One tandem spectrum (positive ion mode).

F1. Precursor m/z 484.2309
strong (>30%): 440.2412 [C24H35NNaO5+ (loss of CO2)] 484.2314 [C25H35NNaO7+ (precursor)]
medium (5-30%): 101.0602 [C5H9O2+] 107.0860 [C8H11+]
weak (<5%): 81.0705 [C6H9+] 93.0705 [C7H9+] 95.0498 [C6H7O+] 95.0861 [C7H11+] 99.0446 [C5H7O2+] 105.0703 [C8H9+] 109.0653 [C7H9O+] 109.1017 [C8H13+] 113.0601 [C6H9O2+] 119.0856 [C9H11+] 121.1013 [C9H13+] 123.0811 [C8H11O+] 125.0600 [C7H9O2+] 133.1016 135.0806 [C9H11O+] 145.1019 147.0814 [C10H11O+] 149.0966 [C10H13O+] 159.1171 161.0968 [C11H13O+] 163.1120 [C11H15O+] 165.0912 [C10H13O2+] 171.1175 [C13H15+] 175.0748 177.0913 [C11H13O2+] 322.2758 331.1898 [C18H28NaO4+] 395.2230 [C25H31O4+ (loss of H4NNaO3)] 403.2484 [C24H35O5+ (loss of CNNaO2)] 413.2350 [C25H33O5+ (loss of H2NNaO2)] 431.2426 449.2542
Annotation: Ion formula C25H35NNaO7+; adduct and structure open. Another ion of the same compound would help confirm this. Retention 8.9 min.

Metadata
Source given for the study: environmental samples
Mass spectrometer: Q Exactive
Preparation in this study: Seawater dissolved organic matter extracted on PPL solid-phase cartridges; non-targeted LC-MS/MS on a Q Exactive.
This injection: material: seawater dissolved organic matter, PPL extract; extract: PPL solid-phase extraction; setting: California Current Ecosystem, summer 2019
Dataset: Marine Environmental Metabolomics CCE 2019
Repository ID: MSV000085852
